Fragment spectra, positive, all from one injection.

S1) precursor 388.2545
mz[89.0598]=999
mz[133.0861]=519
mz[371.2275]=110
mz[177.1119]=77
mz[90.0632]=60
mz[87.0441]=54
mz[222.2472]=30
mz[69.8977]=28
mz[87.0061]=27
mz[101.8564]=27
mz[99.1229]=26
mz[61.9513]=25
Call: Peaks explained: 371.2275 C16H35O9+, 177.1119 C8H17O4+, 133.0861 C6H13O3+, 89.0598 C4H9O2+. [M+NH4]+ of C16H34O9: Octaethylene glycol, OCCOCCOCCOCCOCCOCCOCCOCCO, or an isomer much like it. (p = 0.92). Elutes at 137 s.
Structure candidates for C16H34O9 [M+NH4]+, most likely first: 0.48 Octaethylene glycol, OCCOCCOCCOCCOCCOCCOCCOCCO; 0.52 not listed

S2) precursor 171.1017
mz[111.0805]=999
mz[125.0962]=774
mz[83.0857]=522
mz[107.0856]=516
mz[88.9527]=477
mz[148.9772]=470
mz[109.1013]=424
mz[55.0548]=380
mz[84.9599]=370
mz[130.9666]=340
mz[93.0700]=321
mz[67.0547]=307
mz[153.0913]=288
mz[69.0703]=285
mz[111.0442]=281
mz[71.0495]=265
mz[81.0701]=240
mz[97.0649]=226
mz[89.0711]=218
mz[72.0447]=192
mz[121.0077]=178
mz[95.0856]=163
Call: Main product ions: 125.0962 C8H13O+, 111.0805 C7H11O+. Ion formula C9H15O3+; adduct and structure open. (p = 1.00). Elutes at 141 s.

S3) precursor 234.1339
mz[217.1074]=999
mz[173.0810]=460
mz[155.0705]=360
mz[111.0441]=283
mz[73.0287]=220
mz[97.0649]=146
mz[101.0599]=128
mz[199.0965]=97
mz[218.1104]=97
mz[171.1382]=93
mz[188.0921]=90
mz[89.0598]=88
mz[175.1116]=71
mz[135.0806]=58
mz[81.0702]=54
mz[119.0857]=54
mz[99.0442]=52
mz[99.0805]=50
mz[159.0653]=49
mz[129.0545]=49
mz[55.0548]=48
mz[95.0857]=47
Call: Main product ions: 217.1074 C10H17O5+, 173.0810 C8H13O4+. Ion formula C10H20NO5+; adduct and structure open. (p = 1.00). Elutes at 143 s.

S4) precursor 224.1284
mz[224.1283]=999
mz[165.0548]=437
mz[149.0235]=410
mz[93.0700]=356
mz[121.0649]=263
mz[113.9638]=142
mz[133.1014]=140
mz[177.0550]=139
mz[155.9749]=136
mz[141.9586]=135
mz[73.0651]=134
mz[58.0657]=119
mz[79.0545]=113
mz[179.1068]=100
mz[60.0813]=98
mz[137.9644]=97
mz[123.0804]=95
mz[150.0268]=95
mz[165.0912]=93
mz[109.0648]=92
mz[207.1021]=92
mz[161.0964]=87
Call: Assigned ions: 165.0548 C9H9O3+, 93.0700 C7H9+. Ion formula C12H18NO3+; adduct and structure open. (p = 0.93). Elutes at 143 s.

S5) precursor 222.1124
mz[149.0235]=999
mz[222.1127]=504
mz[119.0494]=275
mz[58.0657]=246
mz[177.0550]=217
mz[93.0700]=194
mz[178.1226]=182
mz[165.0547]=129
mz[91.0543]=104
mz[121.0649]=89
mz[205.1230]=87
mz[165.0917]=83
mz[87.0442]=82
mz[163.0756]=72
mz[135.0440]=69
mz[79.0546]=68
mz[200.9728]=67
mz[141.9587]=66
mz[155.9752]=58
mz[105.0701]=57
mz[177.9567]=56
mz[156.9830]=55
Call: Assigned ions: 178.1226 C11H16NO+, 177.0550 C10H9O3+, 149.0235 C8H5O3+, 119.0494 C8H7O+, 93.0700 C7H9+, 58.0657 C3H8N+. Ion formula C12H16NO3+; adduct and structure open. (p = 1.00). Elutes at 146 s.
Structure candidates for C12H16NO3 [M]+, most likely first: 0.10 C[N+](C)(C)CC(=O)c1ccc(C(=O)O)cc1 (in silico); 0.03 [2-(1,3-benzodioxol-5-yl)-2-oxoethyl]-trimethylazanium, C[N+](C)(C)CC(=O)c1ccc2c(c1)OCO2; 0.87 not listed

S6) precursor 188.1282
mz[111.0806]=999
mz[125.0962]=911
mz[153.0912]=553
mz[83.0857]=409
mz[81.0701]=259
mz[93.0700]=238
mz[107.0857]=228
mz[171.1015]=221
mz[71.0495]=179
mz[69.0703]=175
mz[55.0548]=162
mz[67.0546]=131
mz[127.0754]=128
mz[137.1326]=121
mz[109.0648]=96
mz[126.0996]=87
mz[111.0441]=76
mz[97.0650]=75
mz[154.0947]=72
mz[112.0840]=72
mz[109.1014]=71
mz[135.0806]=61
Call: Assigned ions: 153.0912 C9H13O2+, 125.0962 C8H13O+, 111.0806 C7H11O+, 93.0700 C7H9+, 83.0857 C6H11+, 81.0701 C6H9+. Ion C9H18NO3+, likely [M+NH4]+ of C9H14O3; structure open. Class: Lactones. (p = 0.91). Elutes at 147 s.
Structure candidates for C9H14O3 [M+NH4]+, most likely first: 0.06 5-acetyl-4,4,5-trimethyloxolan-2-one, CC(=O)C1(C)OC(=O)CC1(C)C; 0.04 7-acetyl-7-methyloxepan-2-one, CC(=O)C1(C)CCCCC(=O)O1; 0.90 not listed

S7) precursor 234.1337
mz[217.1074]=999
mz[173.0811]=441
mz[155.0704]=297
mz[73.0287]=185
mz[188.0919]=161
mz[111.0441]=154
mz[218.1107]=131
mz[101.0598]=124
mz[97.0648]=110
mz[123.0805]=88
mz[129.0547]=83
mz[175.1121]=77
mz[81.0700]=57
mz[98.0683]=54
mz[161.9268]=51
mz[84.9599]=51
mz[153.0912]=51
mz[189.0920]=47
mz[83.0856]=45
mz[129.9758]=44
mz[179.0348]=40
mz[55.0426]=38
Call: Fragment formulas: 217.1074 C10H17O5+, 173.0811 C8H13O4+, 155.0704 C8H11O3+. Ion formula C10H20NO5+; adduct and structure open. (p = 1.00). Elutes at 153 s.

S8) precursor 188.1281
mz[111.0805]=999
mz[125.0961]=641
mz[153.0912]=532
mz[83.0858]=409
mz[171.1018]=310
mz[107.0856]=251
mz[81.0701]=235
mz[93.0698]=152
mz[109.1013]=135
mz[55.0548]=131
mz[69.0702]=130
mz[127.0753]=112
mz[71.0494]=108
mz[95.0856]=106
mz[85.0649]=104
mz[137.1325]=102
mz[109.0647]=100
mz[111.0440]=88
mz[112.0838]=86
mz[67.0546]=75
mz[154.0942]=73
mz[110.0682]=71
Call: Main product ions: 125.0961 C8H13O+, 111.0805 C7H11O+. Ion C9H18NO3+, likely [M+NH4]+ of C9H14O3; structure open. Class: Lactones. (p = 0.91). Elutes at 158 s.
Structure candidates for C9H14O3 [M+NH4]+, most likely first: 0.06 5-acetyl-4,4,5-trimethyloxolan-2-one, CC(=O)C1(C)OC(=O)CC1(C)C; 0.04 7-acetyl-7-methyloxepan-2-one, CC(=O)C1(C)CCCCC(=O)O1; 0.90 not listed

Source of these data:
Mass spectrometer: Q Exactive
Study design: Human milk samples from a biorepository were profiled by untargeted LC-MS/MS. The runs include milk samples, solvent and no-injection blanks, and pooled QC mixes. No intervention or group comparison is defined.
Method: no injection blank
Run type: blank
Keywords: Human milk, Breastmilk
MassIVE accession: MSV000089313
